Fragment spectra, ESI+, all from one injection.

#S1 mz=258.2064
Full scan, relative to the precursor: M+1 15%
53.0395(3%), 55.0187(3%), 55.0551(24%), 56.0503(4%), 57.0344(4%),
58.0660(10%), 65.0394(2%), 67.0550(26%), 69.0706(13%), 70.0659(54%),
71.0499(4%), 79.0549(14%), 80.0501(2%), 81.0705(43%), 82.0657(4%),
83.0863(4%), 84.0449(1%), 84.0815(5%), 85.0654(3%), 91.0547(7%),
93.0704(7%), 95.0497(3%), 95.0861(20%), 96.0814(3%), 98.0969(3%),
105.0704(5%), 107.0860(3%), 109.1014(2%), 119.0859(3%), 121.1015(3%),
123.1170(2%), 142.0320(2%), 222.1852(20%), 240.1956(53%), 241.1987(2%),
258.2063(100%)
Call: Ion C14H28NO3+, likely [M+H]+ of C14H27NO3; structure open. Confidence 0.96. Observed at 3.3 min. Collision energy 60.
Candidates for C14H27NO3 [M+H]+, with the chance of each: 46% CC1NC(CCCCCCCC(=O)O)CCC1O; 54% something else
Annotated peaks: 53.0395: C4H5+; 55.0187: C3H3O+; 55.0551: C4H7+; 56.0503: C3H6N+; 57.0344: C3H5O+; 58.0660: C3H8N+; 65.0394: C5H5+ loss of C9H23NO3; 67.0550: C5H7+ loss of C9H21NO3; 69.0706: C5H9+ loss of C9H19NO3; 70.0659: C4H8N+ loss of C10H20O3; 71.0499: C4H7O+ loss of C10H21NO2; 79.0549: C6H7+ loss of C8H21NO3; 80.0501: C5H6N+ loss of C9H22O3; 81.0705: C6H9+ loss of C8H19NO3; 82.0657: C5H8N+ loss of C9H20O3; 83.0863: C6H11+ loss of C8H17NO3; 84.0815: C5H10N+ loss of C9H18O3; 85.0654: C5H9O+ loss of C9H19NO2; 91.0547: C7H7+ loss of C7H21NO3; 93.0704: C7H9+ loss of C7H19NO3; 95.0497: C6H7O+ loss of C8H21NO2; 95.0861: C7H11+ loss of C7H17NO3; 96.0814: C6H10N+ loss of C8H18O3; 98.0969: C6H12N+ loss of C8H16O3; 105.0704: C8H9+ loss of C6H19NO3; 107.0860: C8H11+ loss of C6H17NO3; 109.1014: C8H13+ loss of C6H15NO3; 119.0859: C9H11+ loss of C5H17NO3; 121.1015: C9H13+ loss of C5H15NO3; 222.1852: C14H24NO+ loss of 2 H2O; 258.2063: C14H28NO3+ (precursor)

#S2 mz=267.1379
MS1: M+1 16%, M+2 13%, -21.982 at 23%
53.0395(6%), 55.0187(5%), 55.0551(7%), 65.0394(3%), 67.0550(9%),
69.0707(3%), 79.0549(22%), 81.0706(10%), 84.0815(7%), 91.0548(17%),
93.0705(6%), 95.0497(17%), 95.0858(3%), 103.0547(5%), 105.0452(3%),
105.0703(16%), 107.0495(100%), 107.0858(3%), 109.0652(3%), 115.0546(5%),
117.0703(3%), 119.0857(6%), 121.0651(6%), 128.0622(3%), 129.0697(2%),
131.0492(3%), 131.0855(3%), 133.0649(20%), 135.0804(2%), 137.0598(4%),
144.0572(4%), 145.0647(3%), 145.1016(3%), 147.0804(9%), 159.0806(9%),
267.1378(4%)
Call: The ion is C18H19O2+. Confidence 0.96. Observed at 4.0 min. Collision energy 60.
Annotated peaks: 53.0395: C4H5+; 55.0187: C3H3O+; 55.0551: C4H7+; 67.0550: C5H7+; 79.0549: C6H7+ loss of C12H12O2; 81.0706: C6H9+ loss of C12H10O2; 91.0548: C7H7+ loss of C11H12O2; 93.0705: C7H9+ loss of C11H10O2; 95.0497: C6H7O+ loss of C12H12O; 103.0547: C8H7+ loss of C10H12O2; 105.0703: C8H9+ loss of C10H10O2; 107.0495: C7H7O+ loss of C11H12O; 115.0546: C9H7+ loss of C9H12O2; 119.0857: C9H11+ loss of C9H8O2; 121.0651: C8H9O+ loss of C10H10O; 133.0649: C9H9O+ loss of C9H10O; 137.0598: C8H9O2+ loss of C10H10; 147.0804: C10H11O+ loss of C8H8O; 159.0806: C11H11O+ loss of C7H8O; 267.1378: C18H19O2+ (precursor)

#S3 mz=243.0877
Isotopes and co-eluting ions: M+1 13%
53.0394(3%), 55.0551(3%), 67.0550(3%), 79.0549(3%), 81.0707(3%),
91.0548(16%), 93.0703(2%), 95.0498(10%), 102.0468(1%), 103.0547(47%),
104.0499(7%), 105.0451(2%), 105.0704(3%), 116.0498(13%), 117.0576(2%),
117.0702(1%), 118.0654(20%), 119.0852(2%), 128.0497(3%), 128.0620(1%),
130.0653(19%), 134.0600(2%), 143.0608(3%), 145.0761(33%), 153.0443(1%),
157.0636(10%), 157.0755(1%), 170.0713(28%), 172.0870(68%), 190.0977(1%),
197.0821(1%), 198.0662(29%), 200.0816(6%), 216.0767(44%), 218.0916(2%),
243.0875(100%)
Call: Level 2: lumichrome | C12H10N4O2 | [M+H]+ | Cc1cc2nc3[nH]c(=O)[nH]c(=O)c3nc2cc1C. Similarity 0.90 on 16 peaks. Observed at 3.8 min. Collision energy 60.
Annotated peaks: 91.0548: C7H7+ loss of C5H4N4O2; 95.0498: C6H7O+ loss of C6H4N4O; 103.0547: C8H7+ loss of C4H4N4O2; 104.0499: C7H6N+ loss of C5H5N3O2; 116.0498: C8H6N+ loss of C4H5N3O2; 118.0654: C8H8N+ loss of C4H3N3O2; 130.0653: C9H8N+ loss of C3H3N3O2; 143.0608: C9H7N2+ loss of C3H4N2O2; 145.0761: C9H9N2+ loss of C3H2N2O2; 157.0636: C9H7N3+•; 170.0713: C10H8N3+ loss of C2H3NO2; 172.0870: C10H10N3+ loss of C2HNO2; 198.0662: C11H8N3O+ loss of CH3NO; 216.0767: C11H10N3O2+ loss of HCN; 243.0875: C12H11N4O2+ (precursor)

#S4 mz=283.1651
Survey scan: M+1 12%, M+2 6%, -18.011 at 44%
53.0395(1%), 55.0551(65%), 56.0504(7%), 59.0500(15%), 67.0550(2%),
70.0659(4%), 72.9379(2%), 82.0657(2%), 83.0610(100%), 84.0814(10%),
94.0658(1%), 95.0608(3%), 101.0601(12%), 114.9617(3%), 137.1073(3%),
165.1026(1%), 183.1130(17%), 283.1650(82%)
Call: The ion is C14H23N2O4+. This ion alone may not settle the call. Confidence 0.93. Observed at 3.0 min. Collision energy 60.
Annotated peaks: 55.0551: C4H7+; 56.0504: C3H6N+; 59.0500: C3H7O+; 83.0610: C4H7N2+; 84.0814: C5H10N+ loss of C9H13NO4; 101.0601: C5H9O2+ loss of C9H14N2O2; 183.1130: C9H15N2O2+ loss of C5H8O2; 283.1650: C14H23N2O4+ (precursor)

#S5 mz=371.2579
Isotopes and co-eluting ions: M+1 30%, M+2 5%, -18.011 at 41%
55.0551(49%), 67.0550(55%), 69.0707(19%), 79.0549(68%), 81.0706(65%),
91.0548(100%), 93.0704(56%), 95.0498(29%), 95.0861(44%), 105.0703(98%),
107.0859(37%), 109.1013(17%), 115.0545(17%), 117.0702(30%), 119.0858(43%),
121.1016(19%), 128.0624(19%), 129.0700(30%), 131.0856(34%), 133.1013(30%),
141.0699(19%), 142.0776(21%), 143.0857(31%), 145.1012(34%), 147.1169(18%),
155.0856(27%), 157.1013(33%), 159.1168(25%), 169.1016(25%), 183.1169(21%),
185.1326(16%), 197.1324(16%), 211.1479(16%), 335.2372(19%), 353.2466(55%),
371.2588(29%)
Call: Level 3: related to the [M+H-H2O]+ ion of Iloprost, CC#CCC(C)C(O)C=CC1C(O)CC2CC(=CCCCC(=O)O)CC21, with +C2H4 (+28.0313 Da). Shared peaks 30, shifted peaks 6. Ion formula C24H35O3+. The formula is firmer than the structure. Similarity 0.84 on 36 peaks. Observed at 3.8 min. Collision energy 60.
Annotated peaks: 55.0551: C4H7+; 67.0550: C5H7+; 69.0707: C5H9+; 79.0549: C6H7+; 81.0706: C6H9+; 91.0548: C7H7+; 93.0704: C7H9+; 95.0498: C6H7O+; 95.0861: C7H11+; 105.0703: C8H9+; 107.0859: C8H11+; 109.1013: C8H13+; 115.0545: C9H7+; 117.0702: C9H9+; 119.0858: C9H11+; 121.1016: C9H13+; 128.0624: C10H8+•; 129.0700: C10H9+; 131.0856: C10H11+; 133.1013: C10H13+; 141.0699: C11H9+; 142.0776: C11H10+•; 143.0857: C11H11+; 145.1012: C11H13+; 147.1169: C11H15+; 155.0856: C12H11+; 157.1013: C12H13+; 159.1168: C12H15+; 169.1016: C13H13+; 183.1169: C14H15+ loss of C10H20O3; 185.1326: C14H17+ loss of C10H18O3; 197.1324: C15H17+ loss of C9H18O3; 371.2588: C24H35O3+ (precursor)

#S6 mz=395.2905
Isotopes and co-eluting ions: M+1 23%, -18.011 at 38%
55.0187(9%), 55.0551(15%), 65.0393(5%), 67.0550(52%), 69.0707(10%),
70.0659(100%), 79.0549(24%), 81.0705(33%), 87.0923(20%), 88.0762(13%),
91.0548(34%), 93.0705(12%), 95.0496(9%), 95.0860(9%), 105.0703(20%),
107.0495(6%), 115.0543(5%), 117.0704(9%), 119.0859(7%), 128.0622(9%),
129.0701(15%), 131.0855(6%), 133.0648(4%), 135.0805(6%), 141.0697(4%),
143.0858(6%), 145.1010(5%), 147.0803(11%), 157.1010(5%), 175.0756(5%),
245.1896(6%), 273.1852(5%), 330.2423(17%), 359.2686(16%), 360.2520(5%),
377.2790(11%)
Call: Ion formula probably C22H39N2O4+. Confidence 0.69. Observed at 3.9 min. Collision energy 60.
Annotated peaks: 55.0187: C3H3O+; 55.0551: C4H7+; 65.0393: C5H5+; 67.0550: C5H7+; 69.0707: C5H9+; 70.0659: C4H8N+; 79.0549: C6H7+; 81.0705: C6H9+; 87.0923: C4H11N2+; 88.0762: C4H10NO+; 91.0548: C7H7+; 93.0705: C7H9+; 95.0496: C6H7O+; 95.0860: C7H11+; 105.0703: C8H9+; 107.0495: C7H7O+; 115.0543: C9H7+; 117.0704: C9H9+; 119.0859: C9H11+; 129.0701: C10H9+; 131.0855: C10H11+; 133.0648: C9H9O+; 135.0805: C9H11O+; 141.0697: C11H9+; 143.0858: C11H11+; 145.1010: C11H13+; 147.0803: C10H11O+; 157.1010: C12H13+; 175.0756: C11H11O2+

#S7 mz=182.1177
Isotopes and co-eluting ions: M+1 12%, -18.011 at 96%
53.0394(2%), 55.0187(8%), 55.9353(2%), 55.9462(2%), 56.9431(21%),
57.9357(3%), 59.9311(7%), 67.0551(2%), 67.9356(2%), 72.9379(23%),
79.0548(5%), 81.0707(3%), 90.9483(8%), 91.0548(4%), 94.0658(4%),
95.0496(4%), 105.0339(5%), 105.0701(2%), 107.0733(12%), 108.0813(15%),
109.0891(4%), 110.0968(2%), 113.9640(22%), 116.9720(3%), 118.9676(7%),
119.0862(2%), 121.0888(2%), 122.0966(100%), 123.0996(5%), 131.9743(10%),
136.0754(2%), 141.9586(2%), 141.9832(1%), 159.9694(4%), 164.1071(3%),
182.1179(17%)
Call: Ion C10H16NO2+, likely [M+H]+ of C10H15NO2; structure open. Confidence 0.93. Observed at 4.3 min. Collision energy 60.
Candidates for C10H15NO2 [M+H]+, with the chance of each: 13% 3-(2,4,5-trimethyl-1H-pyrrol-3-yl)propanoic acid, Cc1[nH]c(C)c(CCC(=O)O)c1C; 6% 3-(3,4,5-trimethyl-1H-pyrrol-2-yl)propanoic acid, Cc1[nH]c(CCC(=O)O)c(C)c1C; 81% something else
Annotated peaks: 55.0187: C3H3O+ loss of C7H13NO; 79.0548: C6H7+ loss of C4H9NO2; 91.0548: C7H7+ loss of C3H9NO2; 94.0658: C6H8N+ loss of C4H8O2; 95.0496: C6H7O+ loss of C4H9NO; 105.0339: C7H5O+ loss of C3H11NO; 107.0733: C7H9N+•; 108.0813: C7H10N+ loss of C3H6O2; 122.0966: C8H12N+ loss of C2H4O2; 182.1179: C10H16NO2+ (precursor)

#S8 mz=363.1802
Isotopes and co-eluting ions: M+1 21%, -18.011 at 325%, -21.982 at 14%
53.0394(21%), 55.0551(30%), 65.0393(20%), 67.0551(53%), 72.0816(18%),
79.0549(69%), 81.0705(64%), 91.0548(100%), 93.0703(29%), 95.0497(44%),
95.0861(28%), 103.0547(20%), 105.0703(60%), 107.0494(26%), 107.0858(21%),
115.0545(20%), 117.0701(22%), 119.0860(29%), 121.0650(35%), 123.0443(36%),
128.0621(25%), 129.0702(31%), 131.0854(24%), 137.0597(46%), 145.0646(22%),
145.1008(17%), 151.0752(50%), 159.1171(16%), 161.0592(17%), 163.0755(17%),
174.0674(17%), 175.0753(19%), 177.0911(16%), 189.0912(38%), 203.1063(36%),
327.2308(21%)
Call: Ion C20H27O6+, likely [M+H]+ of C20H26O6; structure open. Confidence 0.97. Observed at 4.0 min. Collision energy 60.
Candidates for C20H26O6 [M+H]+, with the chance of each: 18% Secoisolariciresinol, COc1cc(CC(CO)C(CO)Cc2ccc(O)c(OC)c2)ccc1O; 7% COc1cc(C(O)C(C)C(C)C(O)c2ccc(O)c(OC)c2)ccc1O; 4% COc1cc(CCC(O)CC(O)CCc2ccc(O)c(O)c2)ccc1O; 3% CC1CCC23COC(=O)C2=CC(O)CC3C1(C)CCC1=CC(=O)OC1O; 68% something else
Annotated peaks: 53.0394: C4H5+; 55.0551: C4H7+; 65.0393: C5H5+; 67.0551: C5H7+; 79.0549: C6H7+; 81.0705: C6H9+; 91.0548: C7H7+; 93.0703: C7H9+; 95.0497: C6H7O+; 95.0861: C7H11+; 103.0547: C8H7+; 105.0703: C8H9+; 107.0494: C7H7O+; 107.0858: C8H11+; 115.0545: C9H7+; 117.0701: C9H9+; 119.0860: C9H11+; 121.0650: C8H9O+; 123.0443: C7H7O2+; 128.0621: C10H8+•; 129.0702: C10H9+; 131.0854: C10H11+; 137.0597: C8H9O2+; 145.0646: C10H9O+; 151.0752: C9H11O2+; 159.1171: C12H15+; 163.0755: C10H11O2+; 174.0674: C11H10O2+•; 175.0753: C11H11O2+ loss of C9H16O4; 177.0911: C11H13O2+ loss of C9H14O4; 189.0912: C12H13O2+ loss of C8H14O4

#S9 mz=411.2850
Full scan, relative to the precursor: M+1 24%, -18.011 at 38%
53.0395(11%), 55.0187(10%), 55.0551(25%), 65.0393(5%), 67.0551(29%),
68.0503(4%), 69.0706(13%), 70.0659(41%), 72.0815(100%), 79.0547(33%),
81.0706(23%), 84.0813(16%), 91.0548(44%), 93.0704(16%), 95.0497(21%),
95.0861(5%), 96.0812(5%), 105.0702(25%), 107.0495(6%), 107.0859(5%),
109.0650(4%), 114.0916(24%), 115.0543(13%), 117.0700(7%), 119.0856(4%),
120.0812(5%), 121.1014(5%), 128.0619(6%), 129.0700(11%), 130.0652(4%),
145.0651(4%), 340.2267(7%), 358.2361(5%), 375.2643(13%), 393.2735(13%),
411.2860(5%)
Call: Ion C22H39N2O5+, likely [M+H]+ of C22H38N2O5; structure open. Confidence 0.73. Observed at 3.4 min. Collision energy 60.
Annotated peaks: 53.0395: C4H5+; 55.0187: C3H3O+; 55.0551: C4H7+; 65.0393: C5H5+; 67.0551: C5H7+; 68.0503: C4H6N+; 69.0706: C5H9+; 70.0659: C4H8N+; 72.0815: C4H10N+; 79.0547: C6H7+; 81.0706: C6H9+; 84.0813: C5H10N+; 91.0548: C7H7+; 93.0704: C7H9+; 95.0497: C6H7O+; 95.0861: C7H11+; 96.0812: C6H10N+; 105.0702: C8H9+; 107.0495: C7H7O+; 107.0859: C8H11+; 109.0650: C7H9O+; 114.0916: C6H12NO+; 115.0543: C9H7+; 117.0700: C9H9+; 119.0856: C9H11+; 120.0812: C8H10N+; 121.1014: C9H13+; 129.0700: C10H9+; 411.2860: C22H39N2O5+ (precursor)

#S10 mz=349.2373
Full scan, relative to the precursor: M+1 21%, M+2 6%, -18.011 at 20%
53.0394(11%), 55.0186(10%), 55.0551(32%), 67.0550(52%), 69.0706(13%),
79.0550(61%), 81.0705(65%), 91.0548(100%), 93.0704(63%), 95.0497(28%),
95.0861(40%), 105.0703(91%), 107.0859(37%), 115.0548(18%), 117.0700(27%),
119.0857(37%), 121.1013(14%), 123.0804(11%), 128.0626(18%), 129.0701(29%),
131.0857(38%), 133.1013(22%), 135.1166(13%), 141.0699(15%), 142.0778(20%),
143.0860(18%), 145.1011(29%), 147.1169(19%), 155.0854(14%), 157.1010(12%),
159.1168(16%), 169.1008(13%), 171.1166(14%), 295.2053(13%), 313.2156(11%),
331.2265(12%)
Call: The ion is C21H33O4+. Confidence 1.00. Observed at 3.9 min. Collision energy 60.
Annotated peaks: 53.0394: C4H5+; 55.0186: C3H3O+; 55.0551: C4H7+; 67.0550: C5H7+; 69.0706: C5H9+; 79.0550: C6H7+; 81.0705: C6H9+; 91.0548: C7H7+; 93.0704: C7H9+; 95.0497: C6H7O+; 95.0861: C7H11+; 105.0703: C8H9+; 107.0859: C8H11+; 115.0548: C9H7+; 117.0700: C9H9+; 119.0857: C9H11+; 121.1013: C9H13+; 123.0804: C8H11O+; 128.0626: C10H8+•; 129.0701: C10H9+; 131.0857: C10H11+; 133.1013: C10H13+; 135.1166: C10H15+; 141.0699: C11H9+; 142.0778: C11H10+•; 143.0860: C11H11+; 145.1011: C11H13+; 147.1169: C11H15+; 155.0854: C12H11+ loss of C9H22O4; 157.1010: C12H13+ loss of C9H20O4; 159.1168: C12H15+ loss of C9H18O4; 171.1166: C13H15+ loss of C8H18O4

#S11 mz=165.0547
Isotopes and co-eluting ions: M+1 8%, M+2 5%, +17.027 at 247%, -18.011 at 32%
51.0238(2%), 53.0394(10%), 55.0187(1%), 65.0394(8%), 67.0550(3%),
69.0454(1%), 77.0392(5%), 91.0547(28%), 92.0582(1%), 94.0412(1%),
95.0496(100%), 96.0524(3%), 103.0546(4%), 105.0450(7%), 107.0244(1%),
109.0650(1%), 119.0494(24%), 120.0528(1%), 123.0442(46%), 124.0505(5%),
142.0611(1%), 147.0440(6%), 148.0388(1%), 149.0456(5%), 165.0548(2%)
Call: The ion is C9H9O3+. Confidence 1.00. Observed at 2.8 min. Collision energy 60.
Annotated peaks: 53.0394: C4H5+ loss of C5H4O3; 65.0394: C5H5+ loss of C4H4O3; 77.0392: C6H5+ loss of C3H4O3; 91.0547: C7H7+ loss of C2H2O3; 95.0496: C6H7O+ loss of C3H2O2; 119.0494: C8H7O+ loss of CH2O2; 123.0442: C7H7O2+ loss of C2H2O; 147.0440: C9H7O2+ loss of H2O; 165.0548: C9H9O3+ (precursor)

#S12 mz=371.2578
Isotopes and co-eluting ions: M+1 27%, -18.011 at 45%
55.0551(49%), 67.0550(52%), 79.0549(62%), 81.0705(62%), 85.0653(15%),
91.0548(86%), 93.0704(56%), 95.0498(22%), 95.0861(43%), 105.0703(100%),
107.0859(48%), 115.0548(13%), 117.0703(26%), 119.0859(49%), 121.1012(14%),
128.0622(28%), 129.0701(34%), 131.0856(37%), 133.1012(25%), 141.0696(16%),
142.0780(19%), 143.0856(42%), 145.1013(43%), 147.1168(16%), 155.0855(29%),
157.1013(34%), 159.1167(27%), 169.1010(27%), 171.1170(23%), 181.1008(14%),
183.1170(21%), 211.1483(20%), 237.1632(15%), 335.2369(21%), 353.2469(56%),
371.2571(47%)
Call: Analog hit: Gitoxigenin | CC12CCC(O)CC1CCC1C2CCC2(C)C(C3=CC(=O)OC3)C(O)CC12O | [M+H-H2O]+ | delta -1.9793 | +CH2 -O. 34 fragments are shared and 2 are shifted. That gives C24H35O3+. The link is tentative. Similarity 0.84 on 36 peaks. Observed at 4.2 min. Collision energy 60.
Annotated peaks: 67.0550: C5H7+; 79.0549: C6H7+; 81.0705: C6H9+; 91.0548: C7H7+; 93.0704: C7H9+; 95.0861: C7H11+; 105.0703: C8H9+; 107.0859: C8H11+; 117.0703: C9H9+; 119.0859: C9H11+; 121.1012: C9H13+; 129.0701: C10H9+; 131.0856: C10H11+; 133.1012: C10H13+; 141.0696: C11H9+; 142.0780: C11H10+•; 143.0856: C11H11+; 145.1013: C11H13+; 147.1168: C11H15+; 155.0855: C12H11+; 157.1013: C12H13+; 159.1167: C12H15+; 169.1010: C13H13+; 171.1170: C13H15+; 183.1170: C14H15+ loss of C10H20O3; 211.1483: C16H19+ loss of C8H16O3; 371.2571: C24H35O3+ (precursor)

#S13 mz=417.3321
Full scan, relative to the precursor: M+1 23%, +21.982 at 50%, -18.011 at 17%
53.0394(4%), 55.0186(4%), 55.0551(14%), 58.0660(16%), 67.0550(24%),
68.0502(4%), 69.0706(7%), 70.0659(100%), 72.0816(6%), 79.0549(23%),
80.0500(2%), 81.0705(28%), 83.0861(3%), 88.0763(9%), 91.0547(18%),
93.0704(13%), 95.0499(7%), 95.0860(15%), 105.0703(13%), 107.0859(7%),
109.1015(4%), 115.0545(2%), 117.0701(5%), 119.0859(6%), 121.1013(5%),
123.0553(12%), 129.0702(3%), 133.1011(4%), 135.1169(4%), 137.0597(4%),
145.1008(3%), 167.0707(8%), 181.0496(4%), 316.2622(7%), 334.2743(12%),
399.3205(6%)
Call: The ion is C22H45N2O5+. This ion alone may not settle the call. Confidence 0.91. Observed at 3.9 min. Collision energy 60.
Annotated peaks: 53.0394: C4H5+; 55.0551: C4H7+; 58.0660: C3H8N+; 67.0550: C5H7+; 69.0706: C5H9+; 70.0659: C4H8N+; 72.0816: C4H10N+; 79.0549: C6H7+; 81.0705: C6H9+; 88.0763: C4H10NO+; 91.0547: C7H7+; 93.0704: C7H9+; 95.0499: C6H7O+; 95.0860: C7H11+; 105.0703: C8H9+; 107.0859: C8H11+; 117.0701: C9H9+; 119.0859: C9H11+; 121.1013: C9H13+; 123.0553: C6H7N2O+; 133.1011: C10H13+; 167.0707: C9H11O3+

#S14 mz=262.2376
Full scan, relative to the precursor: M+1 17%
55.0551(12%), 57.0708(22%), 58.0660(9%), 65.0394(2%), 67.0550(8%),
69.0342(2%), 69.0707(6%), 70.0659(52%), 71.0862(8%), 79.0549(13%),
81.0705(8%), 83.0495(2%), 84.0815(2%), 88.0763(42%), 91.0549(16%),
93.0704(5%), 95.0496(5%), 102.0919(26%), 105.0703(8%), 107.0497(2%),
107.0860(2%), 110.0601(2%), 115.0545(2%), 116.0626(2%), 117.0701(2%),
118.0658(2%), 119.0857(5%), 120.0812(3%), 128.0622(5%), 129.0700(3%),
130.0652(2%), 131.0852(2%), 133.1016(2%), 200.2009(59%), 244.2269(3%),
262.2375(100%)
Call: The ion is C14H32NO3+. This ion alone may not settle the call. Confidence 0.96. Observed at 3.7 min. Collision energy 60.
Annotated peaks: 55.0551: C4H7+; 57.0708: C4H9+; 58.0660: C3H8N+; 67.0550: C5H7+ loss of C9H25NO3; 69.0707: C5H9+ loss of C9H23NO3; 70.0659: C4H8N+ loss of C10H24O3; 71.0862: C5H11+ loss of C9H21NO3; 79.0549: C6H7+ loss of C8H25NO3; 81.0705: C6H9+ loss of C8H23NO3; 88.0763: C4H10NO+ loss of C10H22O2; 91.0549: C7H7+ loss of C7H25NO3; 93.0704: C7H9+ loss of C7H23NO3; 95.0496: C6H7O+ loss of C8H25NO2; 102.0919: C5H12NO+ loss of C9H20O2; 105.0703: C8H9+ loss of C6H23NO3; 119.0857: C9H11+ loss of C5H21NO3; 200.2009: C12H26NO+ loss of C2H6O2; 262.2375: C14H32NO3+ (precursor)

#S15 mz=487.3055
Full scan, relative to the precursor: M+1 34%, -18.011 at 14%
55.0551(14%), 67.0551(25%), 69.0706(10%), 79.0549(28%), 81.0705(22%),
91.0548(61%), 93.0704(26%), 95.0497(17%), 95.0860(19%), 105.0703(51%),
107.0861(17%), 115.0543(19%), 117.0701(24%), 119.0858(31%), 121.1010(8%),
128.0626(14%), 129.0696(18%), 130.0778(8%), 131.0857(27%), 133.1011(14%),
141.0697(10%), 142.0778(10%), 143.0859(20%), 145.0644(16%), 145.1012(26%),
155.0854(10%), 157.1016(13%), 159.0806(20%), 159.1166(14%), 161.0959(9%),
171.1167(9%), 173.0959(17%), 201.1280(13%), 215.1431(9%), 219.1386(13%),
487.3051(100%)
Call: The ion is C29H43O6+. Confidence 0.98. Observed at 4.4 min. Collision energy 60.
Annotated peaks: 55.0551: C4H7+; 67.0551: C5H7+; 69.0706: C5H9+; 79.0549: C6H7+; 81.0705: C6H9+; 91.0548: C7H7+; 93.0704: C7H9+; 95.0497: C6H7O+; 95.0860: C7H11+; 105.0703: C8H9+; 107.0861: C8H11+; 115.0543: C9H7+; 117.0701: C9H9+; 119.0858: C9H11+; 121.1010: C9H13+; 128.0626: C10H8+•; 129.0696: C10H9+; 130.0778: C10H10+•; 131.0857: C10H11+; 133.1011: C10H13+; 141.0697: C11H9+; 142.0778: C11H10+•; 143.0859: C11H11+; 145.0644: C10H9O+; 145.1012: C11H13+; 155.0854: C12H11+; 157.1016: C12H13+; 159.0806: C11H11O+; 159.1166: C12H15+; 161.0959: C11H13O+; 171.1167: C13H15+; 173.0959: C12H13O+; 201.1280: C14H17O+; 215.1431: C15H19O+; 219.1386: C14H19O2+; 487.3051: C29H43O6+ (precursor)

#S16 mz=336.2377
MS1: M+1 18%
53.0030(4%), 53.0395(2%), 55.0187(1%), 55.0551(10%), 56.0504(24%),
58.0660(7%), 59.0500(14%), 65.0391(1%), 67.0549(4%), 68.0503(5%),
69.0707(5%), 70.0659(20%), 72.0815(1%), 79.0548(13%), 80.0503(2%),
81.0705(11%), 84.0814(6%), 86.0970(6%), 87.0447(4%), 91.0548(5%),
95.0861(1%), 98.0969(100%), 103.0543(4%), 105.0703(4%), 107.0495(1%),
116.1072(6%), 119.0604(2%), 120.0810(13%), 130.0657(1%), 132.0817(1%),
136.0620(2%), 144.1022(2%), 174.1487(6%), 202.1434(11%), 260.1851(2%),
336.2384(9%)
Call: Ion C16H34NO6+, likely [M+H]+ of C16H33NO6; structure open. Confidence 0.94. Observed at 3.4 min. Collision energy 60.
Annotated peaks: 55.0551: C4H7+; 56.0504: C3H6N+; 58.0660: C3H8N+; 59.0500: C3H7O+; 68.0503: C4H6N+; 69.0707: C5H9+; 70.0659: C4H8N+; 79.0548: C6H7+; 81.0705: C6H9+; 84.0814: C5H10N+; 86.0970: C5H12N+; 91.0548: C7H7+; 98.0969: C6H12N+; 116.1072: C6H14NO+; 120.0810: C8H10N+; 174.1487: C9H20NO2+ loss of C7H14O4; 336.2384: C16H34NO6+ (precursor)

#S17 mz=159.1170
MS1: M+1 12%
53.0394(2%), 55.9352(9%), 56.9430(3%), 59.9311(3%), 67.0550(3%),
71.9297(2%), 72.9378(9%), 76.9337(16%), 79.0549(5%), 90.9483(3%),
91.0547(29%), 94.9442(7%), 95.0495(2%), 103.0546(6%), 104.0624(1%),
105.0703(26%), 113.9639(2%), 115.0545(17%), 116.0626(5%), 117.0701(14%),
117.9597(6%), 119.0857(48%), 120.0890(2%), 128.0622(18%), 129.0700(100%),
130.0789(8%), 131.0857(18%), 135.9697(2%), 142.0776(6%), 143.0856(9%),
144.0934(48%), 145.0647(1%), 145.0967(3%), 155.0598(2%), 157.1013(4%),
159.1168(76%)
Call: The ion is C12H15+. Confidence 1.00. Observed at 3.7 min. Collision energy 60.
Annotated peaks: 79.0549: C6H7+ loss of C6H8; 91.0547: C7H7+ loss of C5H8; 103.0546: C8H7+ loss of C4H8; 105.0703: C8H9+ loss of C4H6; 115.0545: C9H7+ loss of C3H8; 117.0701: C9H9+ loss of C3H6; 119.0857: C9H11+ loss of C3H4; 129.0700: C10H9+ loss of C2H6; 131.0857: C10H11+ loss of C2H4; 143.0856: C11H11+ loss of CH4; 144.0934: C11H12+•; 159.1168: C12H15+ (precursor)

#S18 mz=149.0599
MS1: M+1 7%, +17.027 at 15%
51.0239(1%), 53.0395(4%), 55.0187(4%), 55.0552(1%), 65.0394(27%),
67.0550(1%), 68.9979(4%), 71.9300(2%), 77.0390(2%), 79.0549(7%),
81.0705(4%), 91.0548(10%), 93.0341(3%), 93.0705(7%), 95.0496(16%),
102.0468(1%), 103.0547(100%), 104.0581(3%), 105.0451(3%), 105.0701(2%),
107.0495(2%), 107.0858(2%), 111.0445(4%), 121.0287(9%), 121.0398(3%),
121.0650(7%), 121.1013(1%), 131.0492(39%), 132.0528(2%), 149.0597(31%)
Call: Ion C9H9O2+, likely [M+H]+ of C9H8O2; structure open. Confidence 0.79. Observed at 3.7 min. Collision energy 60.
Annotated peaks: 53.0395: C4H5+ loss of C5H4O2; 65.0394: C5H5+ loss of C4H4O2; 79.0549: C6H7+ loss of C3H2O2; 91.0548: C7H7+ loss of C2H2O2; 93.0705: C7H9+ loss of C2O2; 95.0496: C6H7O+ loss of C3H2O; 103.0547: C8H7+ loss of CH2O2; 121.0287: C7H5O2+ loss of C2H4; 121.0650: C8H9O+ loss of CO; 131.0492: C9H7O+ loss of H2O; 149.0597: C9H9O2+ (precursor)

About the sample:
Sample origin: Rattus norvegicus
Instrument: Thermo Q Exactive Orbitrap
Sample: dose: 0.315 g/kg body weight; material: feces; time: 2 weeks; treatment: Rhododendron molle extract; health: CCl4-induced liver fibrosis
Study: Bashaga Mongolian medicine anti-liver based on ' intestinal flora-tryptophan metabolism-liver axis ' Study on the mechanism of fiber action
